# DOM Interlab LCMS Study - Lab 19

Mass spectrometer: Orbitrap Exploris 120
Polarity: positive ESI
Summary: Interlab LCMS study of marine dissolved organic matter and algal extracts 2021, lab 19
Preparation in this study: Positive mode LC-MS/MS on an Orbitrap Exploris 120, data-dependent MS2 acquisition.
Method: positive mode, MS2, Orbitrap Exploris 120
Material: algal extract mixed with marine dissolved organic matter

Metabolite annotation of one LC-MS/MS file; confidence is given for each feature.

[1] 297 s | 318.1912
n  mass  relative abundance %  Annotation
1  59.0492  5.0  C3H7O+
2  99.0440  10.5  C5H7O2+
3  101.0597  50.2  C5H9O2+
4  114.0913  100.0  C6H12NO+
5  141.0005  5.0
6  200.1281  15.0  C10H18NO3+
7  202.0777  14.0
8  283.1175  5.8
9  300.1805  16.9  C15H26NO5+
10  318.1910  9.1  C15H28NO6+ precursor
Identity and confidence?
Likely formula C15H27NO6 ([M+H]+, ion C15H28NO6+). Likely class: Fatty Acyls.

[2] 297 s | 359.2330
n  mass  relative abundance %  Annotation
1  107.0855  14.3  C8H11+
2  133.1012  15.9  C10H13+
3  135.0804  17.6  C9H11O+
4  149.0961  25.3  C10H13O+
5  161.0961  21.2  C11H13O+
6  164.1070  20.0  C10H14NO+
7  176.1071  14.2  C11H14NO+
8  202.0777  24.4
9  205.1335  70.0  C12H17N2O+
10  359.2329  100.0  C21H31N2O3+ precursor
Annotation?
Ion formula C21H31N2O3+; adduct and structure open.

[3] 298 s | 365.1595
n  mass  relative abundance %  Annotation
1  202.0777  64.4
2  241.1223  32.8  C16H17O2+
3  259.0964  32.5  C15H15O4+
4  259.1328  34.9  C16H19O3+
5  287.1279  44.0  C17H19O4+
6  301.1435  44.3  C18H21O4+
7  319.1180  33.3  C17H19O6+
8  319.1541  35.6  C18H23O5+
9  347.1489  57.8  C19H23O6+
10  365.1587  100.0  C19H25O7+ precursor
What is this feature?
Ion formula C19H25O7+; adduct and structure open.

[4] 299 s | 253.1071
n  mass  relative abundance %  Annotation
1  147.0804  7.6  C10H11O+
2  175.0754  8.6  C11H11O2+
3  177.0910  7.4  C11H13O2+
4  193.0859  21.8  C11H13O3+
5  202.0777  11.2
6  207.1016  7.6  C12H15O3+
7  211.0965  100.0  C11H15O4+
8  221.0809  7.2  C12H13O4+
9  235.1328  4.7
10  253.1069  53.3  C13H17O5+ precursor
What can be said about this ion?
Ion formula C13H17O5+; adduct and structure open.

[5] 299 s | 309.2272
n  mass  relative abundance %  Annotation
1  57.0335  6.8  C3H5O+
2  59.0492  100.0  C3H7O+
3  117.0910  18.6  C6H13O2+
4  202.0777  5.7
5  203.1066  3.4
6  231.1016  3.5
7  249.0328  6.7
8  249.1121  3.6
9  263.1278  3.6
10  291.1230  4.1
Annotation?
Likely formula C15H32O6 ([M+H]+, ion C15H33O6+). Likely class: Organooxygen compounds.
Candidates for C15H32O6 [M+H]+, with the chance of each: 0.24 PPG (5), CC(O)COC(C)COC(C)COC(C)COC(C)CO; 0.76 not listed

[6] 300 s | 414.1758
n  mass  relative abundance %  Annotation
1  202.0777  100.0
2  301.1072  41.5  C17H17O5+
3  319.1177  51.8  C17H19O6+
4  333.1333  58.7  C18H21O6+
5  347.1128  42.1  C18H19O7+
6  351.1440  63.1  C18H23O7+
7  361.1284  41.4  C19H21O7+
8  365.1231  52.1  C18H21O8+
9  379.1390  98.1  C19H23O8+
10  397.1499  59.5  C19H25O9+
Annotation?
Ion formula C19H28NO9+; adduct and structure open.

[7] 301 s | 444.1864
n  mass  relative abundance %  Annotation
1  59.0491  35.3  C3H7O+
2  202.0777  100.0
3  303.1230  29.7  C17H19O5+
4  331.1177  44.4  C18H19O6+
5  349.1285  49.0  C18H21O7+
6  363.1440  49.1  C19H23O7+
7  377.1231  38.4  C19H21O8+
8  381.1549  32.6  C19H25O8+
9  391.1391  44.1  C20H23O8+
10  409.1495  77.8  C20H25O9+
Best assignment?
Ion formula C20H30NO10+; adduct and structure open.

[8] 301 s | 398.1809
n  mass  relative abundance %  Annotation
1  141.0910  39.6  C8H13O2+
2  202.0777  58.3
3  303.1229  48.4  C17H19O5+
4  317.1385  57.2  C18H21O5+
5  335.1491  60.5  C18H23O6+
6  345.1335  46.6  C19H21O6+
7  363.1440  100.0  C19H23O7+
8  366.1547  42.5  C18H24NO7+
9  381.1545  85.7  C19H25O8+
10  398.1810  62.6  C19H28NO8+ precursor
What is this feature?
Ion formula C19H28NO8+; adduct and structure open.

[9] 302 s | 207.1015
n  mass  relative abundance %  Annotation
1  99.0440  6.4  C5H7O2+
2  119.0855  7.2  C9H11+
3  121.0648  5.8  C8H9O+
4  147.0804  11.0  C10H11O+
5  149.0597  100.0  C9H9O2+
6  161.0961  4.7  C11H13O+
7  165.0910  7.4  C10H13O2+
8  189.0910  9.4  C12H13O2+
9  202.0777  6.3
10  207.1015  28.2  C12H15O3+ precursor
Identity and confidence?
Ion formula C12H15O3+; adduct and structure open.

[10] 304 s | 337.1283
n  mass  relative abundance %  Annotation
1  202.0777  44.9
2  217.0859  38.2  C13H13O3+
3  231.1015  49.1  C14H15O3+
4  259.0964  49.7  C15H15O4+
5  273.1486  35.8
6  277.1076  47.0  C15H17O5+
7  291.1228  41.2  C16H19O5+
8  319.1179  44.0  C17H19O6+
9  319.1543  46.0
10  337.1277  100.0  C17H21O7+ precursor
What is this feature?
Ion formula probably C17H21O7+.

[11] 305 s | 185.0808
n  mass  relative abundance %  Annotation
1  55.0178  1.6
2  79.0542  1.5
3  97.0647  41.8  C6H9O+
4  111.0440  26.8  C6H7O2+
5  125.0596  100.0  C7H9O2+
6  135.0441  1.4
7  143.0702  3.6
8  153.0546  40.9  C8H9O3+
9  157.0859  8.0  C8H13O3+
10  171.0652  1.4
Best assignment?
Ion formula C9H13O4+; adduct and structure open.

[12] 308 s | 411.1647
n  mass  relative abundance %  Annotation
1  202.0777  91.3
2  215.1066  36.5  C14H15O2+
3  273.1122  39.9  C16H17O4+
4  287.1277  42.2  C17H19O4+
5  301.1071  40.5  C17H17O5+
6  315.1228  55.8  C18H19O5+
7  333.1337  50.4  C18H21O6+
8  361.1281  40.2  C19H21O7+
9  393.1542  44.5  C20H25O8+
10  411.1628  100.0  C20H27O9+ precursor
Identity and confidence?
Likely formula C20H26O9 ([M+H]+, ion C20H27O9+).

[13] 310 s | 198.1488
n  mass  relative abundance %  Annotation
1  93.0699  5.8  C7H9+
2  124.0757  19.2  C7H10NO+
3  136.1202  6.8
4  138.0914  16.2  C8H12NO+
5  152.1434  12.6  C10H18N+
6  156.1100  5.9
7  166.0863  5.6
8  180.1100  11.8
9  180.1383  34.1  C11H18NO+
10  198.1488  100.0  C11H20NO2+ precursor
Best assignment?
Ion formula C11H20NO2+; adduct and structure open.

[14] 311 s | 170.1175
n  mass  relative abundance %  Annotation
1  55.0543  33.2  C4H7+
2  83.0855  71.4  C6H11+
3  97.1011  97.7  C7H13+
4  107.0855  84.3  C8H11+
5  124.1120  43.0  C8H14N+
6  125.0961  100.0  C8H13O+
7  135.0804  41.9  C9H11O+
8  142.1226  50.6  C8H16NO+
9  152.1070  32.9  C9H14NO+
10  170.1176  91.8  C9H16NO2+ precursor
Annotation?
Ion formula C9H16NO2+; adduct and structure open.

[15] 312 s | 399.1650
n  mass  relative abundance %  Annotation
1  155.0703  34.3  C8H11O3+
2  202.0777  100.0
3  215.1067  35.1  C14H15O2+
4  243.1014  35.0
5  247.0965  31.9  C14H15O4+
6  261.1118  31.5  C15H17O4+
7  303.1226  47.5  C17H19O5+
8  321.1338  41.4  C17H21O6+
9  349.1285  39.8  C18H21O7+
10  399.1624  44.8  C19H27O9+ precursor
Best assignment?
Likely formula C19H26O9 ([M+H]+, ion C19H27O9+).

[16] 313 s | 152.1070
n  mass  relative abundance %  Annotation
1  67.0542  20.8  C5H7+
2  79.0542  67.6  C6H7+
3  81.0699  22.9  C6H9+
4  82.0651  25.5  C5H8N+
5  96.0889  16.6
6  107.0855  47.1  C8H11+
7  124.0838  38.5
8  124.1120  100.0  C8H14N+
9  125.0597  16.8
10  152.1070  32.6  C9H14NO+ precursor
Identity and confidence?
Ion formula C9H14NO+; adduct and structure open.

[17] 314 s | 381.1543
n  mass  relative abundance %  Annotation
1  202.0777  57.0
2  257.1171  37.5  C16H17O3+
3  275.1278  35.0  C16H19O4+
4  285.1121  38.9  C17H17O4+
5  303.1228  57.6  C17H19O5+
6  317.1385  35.2  C18H21O5+
7  331.1179  32.5  C18H19O6+
8  335.1490  32.3  C18H23O6+
9  363.1437  45.8  C19H23O7+
10  381.1531  100.0  C19H25O8+ precursor
Annotation?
Ion formula C19H25O8+; adduct and structure open.

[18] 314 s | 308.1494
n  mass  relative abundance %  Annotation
1  150.0913  37.0  C9H12NO+
2  153.0546  7.5  C8H9O3+
3  202.0777  7.0
4  202.1226  7.6  C13H16NO+
5  230.1176  13.6  C14H16NO2+
6  258.1124  93.9  C15H16NO3+
7  262.1438  8.5  C15H20NO3+
8  276.1230  46.5  C15H18NO4+
9  290.1386  7.2  C16H20NO4+
10  308.1492  100.0  C16H22NO5+ precursor
Best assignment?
Likely formula C16H21NO5 ([M+H]+, ion C16H22NO5+).

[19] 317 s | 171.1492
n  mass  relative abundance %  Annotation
1  46.0651  37.6  C2H8N+
2  55.0543  2.4  C4H7+
3  72.0444  34.3  C3H6NO+
4  83.0855  9.7  C6H11+ (*C1CCCCC1)
5  89.0709  57.3  C3H9N2O+
6  93.0699  0.9
7  111.0440  2.3
8  111.0804  1.7
9  143.0855  1.0
10  171.1491  100.0  C9H19N2O+ precursor
Annotation?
C9H18N2O, seen as [M+H]+; assigned to 3-Cyclohexyl-1,1-dimethylurea, CN(C)C(=O)NC1CCCCC1.
Candidates for C9H18N2O [M+H]+, with the chance of each: 0.91 3-Cyclohexyl-1,1-dimethylurea, CN(C)C(=O)NC1CCCCC1; 0.09 not listed

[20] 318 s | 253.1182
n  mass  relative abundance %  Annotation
1  133.0760  0.9  C8H9N2+
2  147.0553  1.9  C8H7N2O+
3  161.0709  15.7  C9H9N2O+
4  189.0658  4.4  C10H9N2O2+
5  193.0860  1.2  C11H13O3+
6  193.0971  8.1  C10H13N2O2+
7  194.1049  7.1  C10H14N2O2+•
8  202.0777  4.5
9  221.0920  12.9  C11H13N2O3+
10  253.1182  100.0  C12H17N2O4+ precursor
Which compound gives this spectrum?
Likely formula C12H16N2O4 ([M+H]+, ion C12H17N2O4+).
Candidates for C12H16N2O4 [M+H]+, with the chance of each: 0.11 methyl 3-[5-(3-methoxy-3-oxopropyl)pyrazin-2-yl]propanoate, COC(=O)CCc1cnc(CCC(=O)OC)cn1; 0.89 not listed

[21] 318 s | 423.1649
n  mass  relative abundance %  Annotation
1  202.0777  50.0
2  299.1278  23.1  C18H19O4+
3  317.1385  23.7  C18H21O5+
4  327.1229  22.1  C19H19O5+
5  345.1332  29.8  C19H21O6+
6  359.1491  24.9  C20H23O6+
7  373.1276  24.8  C20H21O7+
8  391.1372  21.9
9  405.1536  30.1  C21H25O8+
10  423.1630  100.0  C21H27O9+ precursor
Annotation?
Likely formula C21H26O9 ([M+H]+, ion C21H27O9+).

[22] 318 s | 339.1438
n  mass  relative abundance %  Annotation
1  201.0910  42.6  C13H13O2+
2  202.0777  59.9
3  215.1067  45.0  C14H15O2+
4  219.1016  48.4  C13H15O3+
5  233.1172  53.1  C14H17O3+
6  261.1122  77.2  C15H17O4+
7  293.1384  47.6  C16H21O5+
8  307.1180  41.6  C16H19O6+
9  321.1336  62.4  C17H21O6+
10  339.1434  100.0  C17H23O7+ precursor
Identity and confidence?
Likely formula C17H22O7 ([M+H]+, ion C17H23O7+).

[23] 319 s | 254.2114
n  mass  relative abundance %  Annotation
1  69.0699  100.0  C5H9+
2  101.0597  83.4  C5H9O2+
3  118.0862  88.5  C5H12NO2+
4  130.0862  9.4  C6H12NO2+
5  162.0743  10.5
6  184.1332  12.4  C10H18NO2+
7  186.1488  52.2  C10H20NO2+
8  202.0777  22.3
9  222.0953  11.4
10  254.2114  81.8  C15H28NO2+ precursor
Which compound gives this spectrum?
Ion formula C15H28NO2+; adduct and structure open.

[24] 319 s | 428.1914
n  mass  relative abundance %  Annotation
1  202.0777  100.0
2  315.1228  40.7  C18H19O5+
3  333.1334  42.8  C18H21O6+
4  347.1491  38.9  C19H23O6+
5  361.1283  39.5  C19H21O7+
6  365.1598  41.5  C19H25O7+
7  375.1440  37.5  C20H23O7+
8  379.1389  32.9  C19H23O8+
9  393.1547  74.7  C20H25O8+
10  411.1658  38.7  C20H27O9+
Best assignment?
Likely formula C20H26O9 ([M+NH4]+, ion C20H30NO9+).

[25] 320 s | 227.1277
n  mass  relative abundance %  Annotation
1  107.0491  11.7  C7H7O+
2  121.1011  10.2
3  145.1012  13.7  C11H13+
4  155.0855  18.7  C12H11+
5  163.1117  11.1  C11H15O+
6  173.0961  39.1  C12H13O+
7  181.1223  8.5  C11H17O2+
8  191.1066  100.0  C12H15O2+
9  209.1172  17.6  C12H17O3+
10  227.1278  19.6  C12H19O4+ precursor
What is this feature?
Likely formula C12H18O4 ([M+H]+, ion C12H19O4+).

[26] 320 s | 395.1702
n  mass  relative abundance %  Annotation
1  202.0777  72.0
2  243.1016  40.9  C15H15O3+
3  257.1170  43.2  C16H17O3+
4  271.1329  50.2  C17H19O3+
5  299.1278  44.7  C18H19O4+
6  317.1384  61.6  C18H21O5+
7  331.1542  42.4  C19H23O5+
8  359.1489  41.1  C20H23O6+
9  377.1597  51.4  C20H25O7+
10  395.1688  100.0  C20H27O8+ precursor
What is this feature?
Likely formula C20H26O8 ([M+H]+, ion C20H27O8+).

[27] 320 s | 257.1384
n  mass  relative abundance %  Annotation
1  99.0440  56.3  C5H7O2+
2  109.0648  29.4  C7H9O+
3  123.0804  28.9
4  137.0961  51.0  C9H13O+
5  165.0547  31.1
6  165.0910  100.0  C10H13O2+
7  179.1067  58.6  C11H15O2+
8  197.0809  35.9  C10H13O4+
9  197.1172  32.3  C11H17O3+
10  225.0758  36.7
What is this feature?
Ion formula C13H21O5+; adduct and structure open.

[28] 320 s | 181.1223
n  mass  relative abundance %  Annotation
1  93.0698  31.2  C7H9+
2  107.0855  24.5  C8H11+
3  121.0648  36.5  C8H9O+
4  121.1011  100.0
5  123.0804  53.2
6  135.0804  22.0  C9H11O+
7  135.1168  20.9  C10H15+
8  139.1117  20.3  C9H15O+
9  163.1118  38.4  C11H15O+
10  181.1223  50.8  C11H17O2+ precursor
What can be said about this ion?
Ion formula C11H17O2+; adduct and structure open.

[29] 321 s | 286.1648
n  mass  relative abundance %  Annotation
1  95.0855  8.4  C7H11+
2  104.0705  100.0  C4H10NO2+
3  137.0961  38.4  C9H13O+
4  139.0753  15.2  C8H11O2+
5  165.0910  89.4  C10H13O2+
6  202.0777  7.9
7  240.1593  10.0  C13H22NO3+
8  254.1387  13.3  C13H20NO4+
9  268.1543  13.0  C14H22NO4+
10  286.1649  23.1  C14H24NO5+ precursor
Which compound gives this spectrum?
Ion formula C14H24NO5+; adduct and structure open.

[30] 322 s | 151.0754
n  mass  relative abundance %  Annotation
1  57.0335  5.5  C3H5O+
2  67.0542  6.0  C5H7+
3  81.0699  7.0  C6H9+
4  95.0855  22.8  C7H11+
5  105.0698  20.9  C8H9+
6  109.0647  8.3  C7H9O+
7  123.0804  100.0
8  133.0648  8.0  C9H9O+
9  141.0910  7.0
10  151.0753  51.4  C9H11O2+ precursor
What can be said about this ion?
Ion formula C9H11O2+; adduct and structure open.

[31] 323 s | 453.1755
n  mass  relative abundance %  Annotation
1  109.0647  11.3  C7H9O+
2  202.0777  49.3
3  315.1230  12.5  C18H19O5+
4  329.1387  14.2  C19H21O5+
5  343.1177  10.9  C19H19O6+
6  357.1329  15.0  C20H21O6+
7  375.1438  14.2  C20H23O7+
8  417.1545  11.8  C22H25O8+
9  435.1641  15.0  C22H27O9+
10  453.1731  100.0  C22H29O10+ precursor
What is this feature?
Ion formula C22H29O10+; adduct and structure open.

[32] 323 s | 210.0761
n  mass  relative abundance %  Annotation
1  136.0393  5.0  C7H6NO2+
2  150.0914  1.5
3  154.0498  100.0  C7H8NO3+
4  164.1070  1.4
5  168.0655  3.0
6  178.0862  1.2
7  191.0815  1.8
8  196.0604  43.9  C9H10NO4+
9  202.0777  3.4
10  210.0760  64.7  C10H12NO4+ precursor
What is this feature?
Likely formula C10H11NO4 ([M+H]+, ion C10H12NO4+).

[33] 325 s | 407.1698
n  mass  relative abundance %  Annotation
1  202.0777  42.7
2  269.1173  22.2  C17H17O3+
3  301.1435  23.9  C18H21O4+
4  315.1230  22.2  C18H19O5+
5  329.1385  35.8  C19H21O5+
6  343.1541  26.2  C20H23O5+
7  361.1648  27.5  C20H25O6+
8  371.1485  23.9  C21H23O6+
9  389.1591  38.9  C21H25O7+
10  407.1680  100.0  C21H27O8+ precursor
What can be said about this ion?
Ion formula probably C21H27O8+.

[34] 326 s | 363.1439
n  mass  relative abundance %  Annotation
1  202.0777  30.6
2  229.1223  24.8  C15H17O2+
3  243.1015  26.4  C15H15O3+
4  257.1172  33.8  C16H17O3+
5  285.1122  33.1  C17H17O4+
6  303.1227  32.7  C17H19O5+
7  317.1385  31.8  C18H21O5+
8  345.1333  38.0  C19H21O6+
9  345.1698  31.0
10  363.1425  100.0  C19H23O7+ precursor
What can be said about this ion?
Ion formula C19H23O7+; adduct and structure open.

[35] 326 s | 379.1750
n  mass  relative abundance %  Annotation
1  202.0777  86.3
2  273.1121  51.5  C16H17O4+
3  301.1070  42.8  C17H17O5+
4  301.1435  46.7  C18H21O4+
5  315.1591  46.5  C19H23O4+
6  319.1180  43.5  C17H19O6+
7  333.1335  46.5  C18H21O6+
8  361.1281  46.8
9  361.1643  54.3  C20H25O6+
10  379.1740  100.0  C20H27O7+ precursor
Which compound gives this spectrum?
Ion formula C20H27O7+; adduct and structure open.

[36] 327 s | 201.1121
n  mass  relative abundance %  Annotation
1  79.0542  3.6
2  81.0699  6.5  C6H9+
3  95.0855  12.9  C7H11+
4  105.0698  15.2  C8H9+
5  123.0804  83.8
6  133.0648  6.3  C9H9O+
7  141.0910  3.7
8  151.0753  100.0  C9H11O2+
9  183.1015  9.5  C10H15O3+
10  187.0965  3.4
Which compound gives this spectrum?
Ion formula C10H17O4+; adduct and structure open.

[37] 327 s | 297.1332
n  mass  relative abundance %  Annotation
1  167.0703  79.3  C9H11O3+
2  177.0910  59.7  C11H13O2+
3  191.1066  66.4  C12H15O2+
4  205.0858  52.9  C12H13O3+
5  219.1015  72.6  C13H15O3+
6  233.1172  60.4  C14H17O3+
7  237.1121  59.4  C13H17O4+
8  265.1070  53.8  C14H17O5+
9  279.1227  63.9  C15H19O5+
10  297.1324  100.0  C15H21O6+ precursor
What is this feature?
Ion formula C15H21O6+; adduct and structure open.

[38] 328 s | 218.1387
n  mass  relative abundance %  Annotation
1  81.0699  3.1
2  95.0855  4.8  C7H11+
3  105.0698  6.3  C8H9+
4  123.0804  41.6
5  141.0910  4.6  C8H13O2+
6  151.0753  100.0  C9H11O2+
7  169.0860  5.7  C9H13O3+
8  183.1016  32.8  C10H15O3+
9  187.0965  7.3  C9H15O4+
10  201.1122  18.2  C10H17O4+
Best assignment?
Ion formula C10H20NO4+; adduct and structure open.
